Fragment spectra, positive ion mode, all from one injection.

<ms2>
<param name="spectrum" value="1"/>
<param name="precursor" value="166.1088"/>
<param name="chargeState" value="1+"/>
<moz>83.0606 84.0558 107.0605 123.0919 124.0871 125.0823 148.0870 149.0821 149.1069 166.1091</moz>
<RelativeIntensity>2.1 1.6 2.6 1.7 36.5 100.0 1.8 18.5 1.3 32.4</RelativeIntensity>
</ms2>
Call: The ion is C7H12N5+. (p = 1.00). Observed at 11.8 min.
Assigned peaks: 124.0871: C6H10N3+ (loss of CH2N2); 125.0823: C5H9N4+ (loss of C2H3N); 149.0821: C7H9N4+ (loss of NH3); 166.1091: C7H12N5+ (precursor)

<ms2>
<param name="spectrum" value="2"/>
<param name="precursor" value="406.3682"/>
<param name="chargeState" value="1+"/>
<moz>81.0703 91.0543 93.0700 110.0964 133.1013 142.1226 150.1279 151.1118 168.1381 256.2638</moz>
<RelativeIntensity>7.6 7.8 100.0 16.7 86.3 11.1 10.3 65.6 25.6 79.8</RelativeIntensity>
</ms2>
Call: The ion is C26H48NO2+. (p = 0.96). Observed at 11.8 min.
Assigned peaks: 81.0703: C6H9+; 91.0543: C7H7+; 93.0700: C7H9+; 110.0964: C7H12N+; 133.1013: C10H13+; 142.1226: C8H16NO+; 150.1279: C10H16N+; 151.1118: C10H15O+; 168.1381: C10H18NO+; 256.2638: C16H34NO+ (loss of C10H14O)

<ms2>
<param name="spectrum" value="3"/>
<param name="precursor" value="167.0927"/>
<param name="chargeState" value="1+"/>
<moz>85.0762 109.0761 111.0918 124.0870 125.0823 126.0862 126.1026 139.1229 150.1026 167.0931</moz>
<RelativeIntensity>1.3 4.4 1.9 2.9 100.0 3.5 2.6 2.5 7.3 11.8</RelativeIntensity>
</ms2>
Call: Ion C7H11N4O+, likely [M+H]+ of C7H10N4O; structure open. Likely class: Organonitrogen compounds. (p = 0.95). Observed at 11.8 min.
Structure candidates for C7H10N4O [M+H]+, most likely first: CC(=O)Nc1nc(C)nc(C)n1 (in silico) (6%); CC(=O)Nc1nnc(C)c(C)n1 (in silico) (5%); N-[6-(methylamino)pyrimidin-4-yl]acetamide, CNc1cc(NC(C)=O)ncn1 (4%); other (85%)
Assigned peaks: 109.0761: C6H9N2+ (loss of CH2N2O); 125.0823: C5H9N4+ (loss of C2H2O); 167.0931: C7H11N4O+ (precursor)

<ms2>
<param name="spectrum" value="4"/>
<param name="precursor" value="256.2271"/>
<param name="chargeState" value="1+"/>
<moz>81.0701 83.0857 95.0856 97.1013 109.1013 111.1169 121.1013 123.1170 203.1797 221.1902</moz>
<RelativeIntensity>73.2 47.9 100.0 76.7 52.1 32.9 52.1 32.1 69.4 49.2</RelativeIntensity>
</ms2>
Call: The ion is C15H30NO2+. (p = 0.99). Observed at 11.8 min.
Assigned peaks: 81.0701: C6H9+ (loss of C9H21NO2); 83.0857: C6H11+ (loss of C9H19NO2); 95.0856: C7H11+ (loss of C8H19NO2); 97.1013: C7H13+ (loss of C8H17NO2); 109.1013: C8H13+ (loss of C7H17NO2); 111.1169: C8H15+ (loss of C7H15NO2); 121.1013: C9H13+ (loss of C6H17NO2); 123.1170: C9H15+ (loss of C6H15NO2); 203.1797: C15H23+ (loss of 2 H2O + NH3); 221.1902: C15H25O+ (loss of H2O + NH3)

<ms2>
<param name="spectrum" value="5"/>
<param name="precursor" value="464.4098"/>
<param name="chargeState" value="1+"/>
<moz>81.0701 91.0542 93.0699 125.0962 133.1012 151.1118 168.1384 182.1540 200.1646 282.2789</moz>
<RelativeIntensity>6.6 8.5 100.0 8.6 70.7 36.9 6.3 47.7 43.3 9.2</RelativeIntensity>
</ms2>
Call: Ion C29H54NO3+, likely [M+H]+ of C29H53NO3; structure open. (p = 0.86). Observed at 11.8 min.
Assigned peaks: 81.0701: C6H9+; 91.0542: C7H7+; 93.0699: C7H9+; 125.0962: C8H13O+; 133.1012: C10H13+; 151.1118: C10H15O+; 168.1384: C10H18NO+; 182.1540: C11H20NO+; 200.1646: C11H22NO2+; 282.2789: C18H36NO+ (loss of C11H18O2)

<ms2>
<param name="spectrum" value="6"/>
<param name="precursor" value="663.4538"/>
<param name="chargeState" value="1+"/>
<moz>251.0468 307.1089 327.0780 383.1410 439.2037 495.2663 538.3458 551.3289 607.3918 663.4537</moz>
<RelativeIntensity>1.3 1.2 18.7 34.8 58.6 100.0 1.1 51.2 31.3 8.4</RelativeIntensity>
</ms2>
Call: C42H63O4P, seen as [M+H]+. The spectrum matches Tris(2,4-di-tert-butylphenyl)phosphate, CC(C)(C)c1ccc(OP(=O)(Oc2ccc(C(C)(C)C)cc2C(C)(C)C)Oc2ccc(C(C)(C)C)cc2C(C)(C)C)c(C(C)(C)C)c1 (MSI level 2). (Organic acids and derivatives / Organic phosphoric acids and derivatives). Observed at 11.9 min.
Assigned peaks: 383.1410: C22H24O4P+; 439.2037: C26H32O4P+; 495.2663: C30H40O4P+ (loss of C12H24); 551.3289: C34H48O4P+ (loss of C8H16); 607.3918: C38H56O4P+ (loss of C4H8); 663.4537: C42H64O4P+ (precursor)

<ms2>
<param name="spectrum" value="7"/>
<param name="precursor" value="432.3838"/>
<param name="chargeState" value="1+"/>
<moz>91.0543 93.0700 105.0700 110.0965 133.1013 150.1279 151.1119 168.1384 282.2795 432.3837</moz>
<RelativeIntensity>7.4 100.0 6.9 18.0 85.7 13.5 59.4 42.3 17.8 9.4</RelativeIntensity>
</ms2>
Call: The ion is C28H50NO2+. (p = 0.95). Observed at 11.9 min.
Assigned peaks: 91.0543: C7H7+; 93.0700: C7H9+; 105.0700: C8H9+; 110.0965: C7H12N+; 133.1013: C10H13+; 150.1279: C10H16N+; 151.1119: C10H15O+; 168.1384: C10H18NO+; 282.2795: C18H36NO+ (loss of C10H14O); 432.3837: C28H50NO2+ (precursor)

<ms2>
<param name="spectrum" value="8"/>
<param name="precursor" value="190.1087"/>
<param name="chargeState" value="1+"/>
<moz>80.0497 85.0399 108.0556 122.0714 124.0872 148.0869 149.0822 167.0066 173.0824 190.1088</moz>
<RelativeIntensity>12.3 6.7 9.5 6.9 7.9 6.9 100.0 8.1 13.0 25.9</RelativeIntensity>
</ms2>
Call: The ion is C9H12N5+. (p = 0.99). Observed at 11.9 min.
Assigned peaks: 80.0497: C5H6N+ (loss of C4H6N4); 108.0556: C5H6N3+ (loss of C4H6N2); 122.0714: C6H8N3+ (loss of C3H4N2); 124.0872: C6H10N3+ (loss of C3H2N2); 148.0869: C8H10N3+ (loss of CH2N2); 149.0822: C7H9N4+ (loss of C2H3N); 173.0824: C9H9N4+ (loss of NH3); 190.1088: C9H12N5+ (precursor)

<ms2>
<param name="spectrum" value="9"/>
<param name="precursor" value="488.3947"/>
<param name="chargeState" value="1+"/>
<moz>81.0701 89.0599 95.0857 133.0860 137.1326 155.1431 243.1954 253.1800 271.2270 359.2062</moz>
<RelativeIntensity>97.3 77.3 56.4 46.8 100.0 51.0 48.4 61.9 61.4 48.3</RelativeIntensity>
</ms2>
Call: The ion is C27H54NO6+. (p = 0.94). Observed at 11.9 min.
Assigned peaks: 81.0701: C6H9+; 95.0857: C7H11+; 137.1326: C10H17+; 155.1431: C10H19O+; 243.1954: C14H27O3+; 253.1800: C15H25O3+; 271.2270: C16H31O3+

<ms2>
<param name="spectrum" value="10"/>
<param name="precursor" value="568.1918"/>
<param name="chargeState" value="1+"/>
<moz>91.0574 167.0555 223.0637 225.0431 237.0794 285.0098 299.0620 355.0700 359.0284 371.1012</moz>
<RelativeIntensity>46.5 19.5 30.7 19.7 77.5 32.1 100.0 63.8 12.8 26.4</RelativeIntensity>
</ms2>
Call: No annotation. Observed at 11.9 min.

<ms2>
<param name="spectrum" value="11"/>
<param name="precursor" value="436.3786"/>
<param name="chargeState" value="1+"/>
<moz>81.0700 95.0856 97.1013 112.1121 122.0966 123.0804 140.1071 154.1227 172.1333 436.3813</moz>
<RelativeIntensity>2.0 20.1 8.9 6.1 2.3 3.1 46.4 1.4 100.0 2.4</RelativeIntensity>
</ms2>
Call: The ion is C27H50NO3+. (p = 1.00). Observed at 11.9 min.
Assigned peaks: 95.0856: C7H11+; 97.1013: C7H13+; 112.1121: C7H14N+; 140.1071: C8H14NO+; 172.1333: C9H18NO2+; 436.3813: C27H50NO3+ (precursor)

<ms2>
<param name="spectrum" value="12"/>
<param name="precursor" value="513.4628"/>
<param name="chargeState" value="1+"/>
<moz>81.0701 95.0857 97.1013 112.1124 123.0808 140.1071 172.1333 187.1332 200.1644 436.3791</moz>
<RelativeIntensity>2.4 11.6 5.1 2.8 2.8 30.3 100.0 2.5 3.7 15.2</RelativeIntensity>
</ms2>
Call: Best ion formula, uncertain: C30H61N2O4+. This ion alone may not settle the call. (p = 0.60). Observed at 11.9 min.
Assigned peaks: 95.0857: C7H11+; 97.1013: C7H13+; 140.1071: C8H14NO+; 172.1333: C9H18NO2+; 436.3791: C27H50NO3+ (loss of C3H11NO)

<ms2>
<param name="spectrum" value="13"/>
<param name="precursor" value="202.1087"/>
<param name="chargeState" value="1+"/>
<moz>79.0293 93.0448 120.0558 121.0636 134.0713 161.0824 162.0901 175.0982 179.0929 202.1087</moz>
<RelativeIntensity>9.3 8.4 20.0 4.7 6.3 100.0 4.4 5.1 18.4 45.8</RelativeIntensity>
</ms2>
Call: The ion is C10H12N5+. (p = 0.99). Observed at 12.0 min.
Assigned peaks: 79.0293: C4H3N2+ (loss of C6H9N3); 93.0448: C5H5N2+ (loss of C5H7N3); 120.0558: C6H6N3+ (loss of C4H6N2); 134.0713: C7H8N3+ (loss of C3H4N2); 161.0824: C8H9N4+ (loss of C2H3N); 175.0982: C9H11N4+ (loss of HCN); 202.1087: C10H12N5+ (precursor)

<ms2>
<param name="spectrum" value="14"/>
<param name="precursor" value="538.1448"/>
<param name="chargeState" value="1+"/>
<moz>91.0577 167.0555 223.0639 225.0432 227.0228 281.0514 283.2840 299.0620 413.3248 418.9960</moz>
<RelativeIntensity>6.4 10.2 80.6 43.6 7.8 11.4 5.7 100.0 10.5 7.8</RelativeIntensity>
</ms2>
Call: Unassigned. Observed at 12.0 min.

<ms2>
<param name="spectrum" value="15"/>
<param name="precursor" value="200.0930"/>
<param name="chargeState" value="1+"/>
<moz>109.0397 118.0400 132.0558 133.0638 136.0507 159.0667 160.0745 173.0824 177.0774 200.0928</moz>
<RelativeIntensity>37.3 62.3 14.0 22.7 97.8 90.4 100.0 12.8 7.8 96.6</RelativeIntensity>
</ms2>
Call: The ion is C10H10N5+. (p = 0.93). Observed at 12.0 min.
Assigned peaks: 118.0400: C6H4N3+ (loss of C4H6N2); 132.0558: C7H6N3+ (loss of C3H4N2); 133.0638: C7H7N3+•; 159.0667: C8H7N4+ (loss of C2H3N); 160.0745: C8H8N4+•; 173.0824: C9H9N4+ (loss of HCN); 200.0928: C10H10N5+ (precursor)

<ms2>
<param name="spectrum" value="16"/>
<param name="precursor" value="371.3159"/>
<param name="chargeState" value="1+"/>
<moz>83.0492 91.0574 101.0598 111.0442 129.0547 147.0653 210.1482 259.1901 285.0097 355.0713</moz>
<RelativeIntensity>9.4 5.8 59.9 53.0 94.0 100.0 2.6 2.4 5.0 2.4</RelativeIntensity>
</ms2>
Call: Formula C22H42O4, ion [M+H]+. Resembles Di(2-ethylhexyl) adipate (CCCCC(CC)COC(=O)CCCCC(=O)OCC(CC)CCCC) but not peak for peak; possibly an isomer. Belongs to Lipids and lipid-like molecules / Fatty Acyls. Observed at 12.0 min.
Assigned peaks: 83.0492: C5H7O+; 101.0598: C5H9O2+; 111.0442: C6H7O2+; 129.0547: C6H9O3+; 147.0653: C6H11O4+; 259.1901: C14H27O4+ (loss of C8H16)

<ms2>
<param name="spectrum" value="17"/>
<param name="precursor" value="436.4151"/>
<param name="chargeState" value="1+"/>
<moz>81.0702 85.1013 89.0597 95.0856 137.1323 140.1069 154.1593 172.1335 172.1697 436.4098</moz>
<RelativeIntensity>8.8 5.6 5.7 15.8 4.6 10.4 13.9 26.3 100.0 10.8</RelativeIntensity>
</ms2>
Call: The ion is C28H54NO2+. (p = 0.97). Observed at 12.0 min.
Assigned peaks: 81.0702: C6H9+; 85.1013: C6H13+; 95.0856: C7H11+; 137.1323: C10H17+; 140.1069: C8H14NO+; 154.1593: C10H20N+; 172.1335: C9H18NO2+; 172.1697: C10H22NO+

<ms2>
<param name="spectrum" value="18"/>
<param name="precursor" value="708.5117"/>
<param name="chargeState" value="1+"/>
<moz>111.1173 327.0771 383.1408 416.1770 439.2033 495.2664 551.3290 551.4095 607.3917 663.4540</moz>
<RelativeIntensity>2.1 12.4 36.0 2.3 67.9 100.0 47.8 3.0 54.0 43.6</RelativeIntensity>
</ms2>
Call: Not annotated. Observed at 12.0 min.

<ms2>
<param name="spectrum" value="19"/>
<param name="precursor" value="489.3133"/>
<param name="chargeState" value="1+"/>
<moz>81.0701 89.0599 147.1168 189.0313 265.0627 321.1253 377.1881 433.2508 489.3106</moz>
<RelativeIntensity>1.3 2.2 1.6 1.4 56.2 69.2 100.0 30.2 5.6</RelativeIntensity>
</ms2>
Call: Ion C29H46O4P+, likely [M+H]+ of C29H45O4P; structure open. Likely class: Organic phosphoric acids and derivatives. (p = 0.95). Observed at 12.1 min.
Structure candidates for C29H45O4P [M+H]+, most likely first: bis(2,4-ditert-butylphenyl) methyl phosphate, COP(=O)(Oc1ccc(C(C)(C)C)cc1C(C)(C)C)Oc1ccc(C(C)(C)C)cc1C(C)(C)C (30%); Cc1cc(C(C)(C)C)c(OP(=O)(O)Oc2ccc(C(C)(C)C)cc2C(C)(C)C)c(C(C)(C)C)c1 (in silico) (8%); other (62%)
Assigned peaks: 265.0627: C13H14O4P+; 321.1253: C17H22O4P+ (loss of C12H24); 377.1881: C21H30O4P+ (loss of C8H16); 433.2508: C25H38O4P+ (loss of C4H8); 489.3106: C29H46O4P+ (precursor)

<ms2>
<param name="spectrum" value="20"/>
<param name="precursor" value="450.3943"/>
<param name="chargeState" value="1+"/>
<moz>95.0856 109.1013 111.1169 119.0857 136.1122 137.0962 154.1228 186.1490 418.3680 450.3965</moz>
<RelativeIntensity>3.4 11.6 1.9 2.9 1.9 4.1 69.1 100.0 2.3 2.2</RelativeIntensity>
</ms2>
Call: The ion is C28H52NO3+. Likely class: Fatty Acyls. (p = 1.00). Observed at 12.1 min.
Assigned peaks: 109.1013: C8H13+; 137.0962: C9H13O+; 154.1228: C9H16NO+; 186.1490: C10H20NO2+; 450.3965: C28H52NO3+ (precursor)

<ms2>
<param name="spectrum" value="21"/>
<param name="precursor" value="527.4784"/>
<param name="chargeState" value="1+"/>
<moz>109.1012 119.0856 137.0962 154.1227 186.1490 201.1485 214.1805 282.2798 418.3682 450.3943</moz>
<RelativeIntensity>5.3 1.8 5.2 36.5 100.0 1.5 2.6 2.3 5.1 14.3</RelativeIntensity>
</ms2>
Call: Best ion formula, uncertain: C31H63N2O4+. (p = 0.51). Observed at 12.1 min.
Assigned peaks: 109.1012: C8H13+; 137.0962: C9H13O+; 154.1227: C9H16NO+; 186.1490: C10H20NO2+; 450.3943: C28H52NO3+ (loss of C3H11NO)

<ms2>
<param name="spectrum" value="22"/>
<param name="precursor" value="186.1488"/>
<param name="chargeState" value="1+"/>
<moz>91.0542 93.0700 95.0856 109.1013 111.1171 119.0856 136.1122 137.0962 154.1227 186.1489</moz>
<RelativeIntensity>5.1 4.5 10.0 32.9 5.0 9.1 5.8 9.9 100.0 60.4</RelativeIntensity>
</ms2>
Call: Ion C10H20NO2+, likely [M+H]+ of C10H19NO2; structure open. (p = 0.93). Observed at 12.1 min.
Structure candidates for C10H19NO2 [M+H]+, most likely first: methyl 2-[1-(aminomethyl)cyclohexyl]acetate, COC(=O)CC1(CN)CCCCC1 (21%); other (79%)
Assigned peaks: 91.0542: C7H7+ (loss of C3H13NO2); 93.0700: C7H9+ (loss of C3H11NO2); 95.0856: C7H11+ (loss of C3H9NO2); 109.1013: C8H13+ (loss of C2H7NO2); 111.1171: C8H15+ (loss of C2H5NO2); 119.0856: C9H11+ (loss of CH9NO2); 136.1122: C9H14N+ (loss of CH6O2); 137.0962: C9H13O+ (loss of CH7NO); 154.1227: C9H16NO+ (loss of CH4O); 186.1489: C10H20NO2+ (precursor)

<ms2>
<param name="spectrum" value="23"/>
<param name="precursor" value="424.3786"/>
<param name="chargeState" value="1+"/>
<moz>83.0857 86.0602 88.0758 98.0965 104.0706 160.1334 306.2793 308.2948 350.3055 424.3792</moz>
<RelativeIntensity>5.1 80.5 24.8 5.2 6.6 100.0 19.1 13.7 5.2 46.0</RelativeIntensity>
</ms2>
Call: Ion C26H50NO3+, likely [M+H]+ of C26H49NO3; structure open. (p = 0.73). Observed at 12.2 min.
Assigned peaks: 83.0857: C6H11+; 86.0602: C4H8NO+; 88.0758: C4H10NO+; 98.0965: C6H12N+; 104.0706: C4H10NO2+; 160.1334: C8H18NO2+; 306.2793: C20H36NO+ (loss of C6H14O2); 308.2948: C20H38NO+ (loss of C6H12O2); 350.3055: C22H40NO2+ (loss of C4H10O); 424.3792: C26H50NO3+ (precursor)

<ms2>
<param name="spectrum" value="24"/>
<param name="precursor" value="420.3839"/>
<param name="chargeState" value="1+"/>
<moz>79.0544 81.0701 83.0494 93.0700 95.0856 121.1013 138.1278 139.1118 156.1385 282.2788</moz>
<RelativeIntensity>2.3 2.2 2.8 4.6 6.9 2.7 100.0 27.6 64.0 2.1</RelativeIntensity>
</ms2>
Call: The ion is C27H50NO2+. (p = 0.97). Observed at 12.2 min.
Assigned peaks: 93.0700: C7H9+; 95.0856: C7H11+; 138.1278: C9H16N+; 139.1118: C9H15O+; 156.1385: C9H18NO+

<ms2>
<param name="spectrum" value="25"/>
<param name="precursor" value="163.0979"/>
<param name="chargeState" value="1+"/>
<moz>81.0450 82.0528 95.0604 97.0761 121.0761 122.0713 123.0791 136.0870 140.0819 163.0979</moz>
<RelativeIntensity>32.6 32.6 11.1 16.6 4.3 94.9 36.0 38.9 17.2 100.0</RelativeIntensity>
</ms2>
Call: The ion is C8H11N4+. (p = 1.00). Observed at 12.2 min.
Assigned peaks: 81.0450: C4H5N2+ (loss of C4H6N2); 95.0604: C5H7N2+ (loss of C3H4N2); 97.0761: C5H9N2+ (loss of C3H2N2); 121.0761: C7H9N2+ (loss of CH2N2); 122.0713: C6H8N3+ (loss of C2H3N); 123.0791: C6H9N3+•; 136.0870: C7H10N3+ (loss of HCN); 163.0979: C8H11N4+ (precursor)

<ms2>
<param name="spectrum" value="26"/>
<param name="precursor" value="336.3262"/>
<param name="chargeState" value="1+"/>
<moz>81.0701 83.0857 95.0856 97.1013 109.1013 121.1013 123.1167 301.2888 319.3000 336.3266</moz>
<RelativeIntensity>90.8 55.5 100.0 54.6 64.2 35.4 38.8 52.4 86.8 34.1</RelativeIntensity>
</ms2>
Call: Ion C22H42NO+, likely [M+H]+ of C22H41NO; structure open. (p = 0.95). Observed at 12.3 min.
Assigned peaks: 81.0701: C6H9+; 83.0857: C6H11+; 95.0856: C7H11+; 97.1013: C7H13+; 109.1013: C8H13+; 121.1013: C9H13+; 123.1167: C9H15+; 301.2888: C22H37+ (loss of H2O + NH3); 319.3000: C22H39O+ (loss of NH3); 336.3266: C22H42NO+ (precursor)

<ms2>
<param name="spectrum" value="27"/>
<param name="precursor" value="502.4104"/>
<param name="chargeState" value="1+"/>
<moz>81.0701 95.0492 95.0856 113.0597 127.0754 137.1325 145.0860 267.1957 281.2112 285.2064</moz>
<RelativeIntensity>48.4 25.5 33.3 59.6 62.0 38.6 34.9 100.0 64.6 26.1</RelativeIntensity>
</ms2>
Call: The ion is C28H56NO6+. (p = 0.91). Observed at 12.3 min.
Assigned peaks: 81.0701: C6H9+; 95.0492: C6H7O+; 95.0856: C7H11+; 113.0597: C6H9O2+; 127.0754: C7H11O2+; 137.1325: C10H17+; 145.0860: C7H13O3+; 267.1957: C16H27O3+; 285.2064: C16H29O4+

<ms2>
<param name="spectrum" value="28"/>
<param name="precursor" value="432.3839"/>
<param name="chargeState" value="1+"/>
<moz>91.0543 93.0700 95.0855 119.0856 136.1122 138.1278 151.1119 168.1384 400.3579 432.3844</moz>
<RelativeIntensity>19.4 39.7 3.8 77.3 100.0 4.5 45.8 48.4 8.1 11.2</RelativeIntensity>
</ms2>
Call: The ion is C28H50NO2+. (p = 1.00). Observed at 12.3 min.
Assigned peaks: 91.0543: C7H7+; 93.0700: C7H9+; 119.0856: C9H11+; 136.1122: C9H14N+; 138.1278: C9H16N+; 151.1119: C10H15O+; 168.1384: C10H18NO+; 400.3579: C27H46NO+ (loss of CH4O); 432.3844: C28H50NO2+ (precursor)

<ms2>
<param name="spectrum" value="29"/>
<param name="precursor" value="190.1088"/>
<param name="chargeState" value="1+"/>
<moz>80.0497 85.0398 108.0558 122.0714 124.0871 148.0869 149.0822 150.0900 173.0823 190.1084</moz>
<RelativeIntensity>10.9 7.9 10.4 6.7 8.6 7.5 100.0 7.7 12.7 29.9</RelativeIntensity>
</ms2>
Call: The ion is C9H12N5+. (p = 0.99). Observed at 12.3 min.
Assigned peaks: 80.0497: C5H6N+ (loss of C4H6N4); 108.0558: C5H6N3+ (loss of C4H6N2); 122.0714: C6H8N3+ (loss of C3H4N2); 124.0871: C6H10N3+ (loss of C3H2N2); 148.0869: C8H10N3+ (loss of CH2N2); 149.0822: C7H9N4+ (loss of C2H3N); 173.0823: C9H9N4+ (loss of NH3); 190.1084: C9H12N5+ (precursor)

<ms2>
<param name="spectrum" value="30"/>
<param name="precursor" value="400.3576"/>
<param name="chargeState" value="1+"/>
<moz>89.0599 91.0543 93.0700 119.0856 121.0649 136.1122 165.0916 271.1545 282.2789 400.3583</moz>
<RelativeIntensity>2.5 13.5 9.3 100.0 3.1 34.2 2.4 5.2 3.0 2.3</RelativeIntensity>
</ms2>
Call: The ion is C27H46NO+. (p = 1.00). Observed at 12.3 min.
Assigned peaks: 91.0543: C7H7+; 93.0700: C7H9+; 119.0856: C9H11+; 136.1122: C9H14N+; 400.3583: C27H46NO+ (precursor)

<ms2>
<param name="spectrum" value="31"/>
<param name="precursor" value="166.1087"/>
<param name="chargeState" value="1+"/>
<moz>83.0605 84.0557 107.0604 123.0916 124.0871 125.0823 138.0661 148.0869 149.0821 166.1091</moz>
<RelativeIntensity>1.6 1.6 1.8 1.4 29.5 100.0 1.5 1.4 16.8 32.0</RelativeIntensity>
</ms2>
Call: The ion is C7H12N5+. (p = 1.00). Observed at 12.3 min.
Assigned peaks: 124.0871: C6H10N3+ (loss of CH2N2); 125.0823: C5H9N4+ (loss of C2H3N); 149.0821: C7H9N4+ (loss of NH3); 166.1091: C7H12N5+ (precursor)

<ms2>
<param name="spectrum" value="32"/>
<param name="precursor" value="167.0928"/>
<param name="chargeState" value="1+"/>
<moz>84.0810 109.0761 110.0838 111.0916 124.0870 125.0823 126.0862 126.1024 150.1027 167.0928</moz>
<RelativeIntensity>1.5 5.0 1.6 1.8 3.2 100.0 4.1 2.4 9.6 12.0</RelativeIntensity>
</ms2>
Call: Ion C7H11N4O+, likely [M+H]+ of C7H10N4O; structure open. Likely class: Organonitrogen compounds. (p = 0.95). Observed at 12.3 min.
Structure candidates for C7H10N4O [M+H]+, most likely first: CC(=O)Nc1nc(C)nc(C)n1 (in silico) (6%); CC(=O)Nc1nnc(C)c(C)n1 (in silico) (5%); N-[6-(methylamino)pyrimidin-4-yl]acetamide, CNc1cc(NC(C)=O)ncn1 (4%); other (85%)
Assigned peaks: 109.0761: C6H9N2+ (loss of CH2N2O); 125.0823: C5H9N4+ (loss of C2H2O); 167.0928: C7H11N4O+ (precursor)

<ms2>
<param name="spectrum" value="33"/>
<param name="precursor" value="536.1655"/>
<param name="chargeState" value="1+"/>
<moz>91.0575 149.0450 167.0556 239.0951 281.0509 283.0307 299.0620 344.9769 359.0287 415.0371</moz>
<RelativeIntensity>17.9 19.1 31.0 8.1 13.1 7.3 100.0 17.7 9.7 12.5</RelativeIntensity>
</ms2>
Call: Unknown. Observed at 12.3 min.

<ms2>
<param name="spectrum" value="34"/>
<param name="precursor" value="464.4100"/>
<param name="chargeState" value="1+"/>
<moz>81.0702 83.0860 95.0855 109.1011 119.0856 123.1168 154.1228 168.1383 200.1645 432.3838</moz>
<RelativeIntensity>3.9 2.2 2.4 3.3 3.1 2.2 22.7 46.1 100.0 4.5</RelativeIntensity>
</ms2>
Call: The ion is C29H54NO3+. (p = 0.98). Observed at 12.4 min.
Assigned peaks: 154.1228: C9H16NO+; 168.1383: C10H18NO+; 200.1645: C11H22NO2+; 432.3838: C28H50NO2+ (loss of CH4O)

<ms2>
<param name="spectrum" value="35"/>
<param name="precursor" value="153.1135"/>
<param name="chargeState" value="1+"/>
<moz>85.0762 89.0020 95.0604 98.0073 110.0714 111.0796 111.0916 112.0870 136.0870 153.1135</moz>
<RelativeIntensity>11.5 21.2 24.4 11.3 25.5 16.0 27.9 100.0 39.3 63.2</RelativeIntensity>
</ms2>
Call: The ion is C7H13N4+. (p = 1.00). Observed at 12.4 min.
Assigned peaks: 85.0762: C4H9N2+ (loss of C3H4N2); 95.0604: C5H7N2+ (loss of C2H6N2); 110.0714: C5H8N3+ (loss of C2H5N); 111.0916: C6H11N2+ (loss of CH2N2); 112.0870: C5H10N3+ (loss of C2H3N); 136.0870: C7H10N3+ (loss of NH3); 153.1135: C7H13N4+ (precursor)

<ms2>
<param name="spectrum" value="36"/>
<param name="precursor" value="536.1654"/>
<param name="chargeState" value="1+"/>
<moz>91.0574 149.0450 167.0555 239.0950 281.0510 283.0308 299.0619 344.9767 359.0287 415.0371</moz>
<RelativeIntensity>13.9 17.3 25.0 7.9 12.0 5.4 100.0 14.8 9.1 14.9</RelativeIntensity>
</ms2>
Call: Unknown. Observed at 12.4 min.

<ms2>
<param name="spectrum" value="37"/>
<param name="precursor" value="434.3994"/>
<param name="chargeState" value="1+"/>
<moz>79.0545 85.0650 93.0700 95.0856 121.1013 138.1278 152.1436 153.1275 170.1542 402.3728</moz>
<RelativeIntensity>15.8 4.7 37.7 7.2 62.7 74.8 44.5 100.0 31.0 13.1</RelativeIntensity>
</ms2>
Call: The ion is C28H52NO2+. (p = 0.99). Observed at 12.5 min.
Assigned peaks: 79.0545: C6H7+; 85.0650: C5H9O+; 93.0700: C7H9+; 95.0856: C7H11+; 121.1013: C9H13+; 138.1278: C9H16N+; 152.1436: C10H18N+; 153.1275: C10H17O+; 170.1542: C10H20NO+; 402.3728: C27H48NO+ (loss of CH4O)

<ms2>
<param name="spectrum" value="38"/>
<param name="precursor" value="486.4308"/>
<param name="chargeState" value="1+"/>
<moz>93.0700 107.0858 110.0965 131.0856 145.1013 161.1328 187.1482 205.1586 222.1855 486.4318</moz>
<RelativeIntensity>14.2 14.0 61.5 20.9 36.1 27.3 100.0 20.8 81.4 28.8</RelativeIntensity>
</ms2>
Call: The ion is C32H56NO2+. (p = 0.98). Observed at 12.5 min.
Assigned peaks: 93.0700: C7H9+; 107.0858: C8H11+; 110.0965: C7H12N+; 131.0856: C10H11+; 145.1013: C11H13+; 161.1328: C12H17+; 187.1482: C14H19+; 205.1586: C14H21O+; 222.1855: C14H24NO+; 486.4318: C32H56NO2+ (precursor)

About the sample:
Source given for the study: environmental samples
Acquired on: Q Exactive
Study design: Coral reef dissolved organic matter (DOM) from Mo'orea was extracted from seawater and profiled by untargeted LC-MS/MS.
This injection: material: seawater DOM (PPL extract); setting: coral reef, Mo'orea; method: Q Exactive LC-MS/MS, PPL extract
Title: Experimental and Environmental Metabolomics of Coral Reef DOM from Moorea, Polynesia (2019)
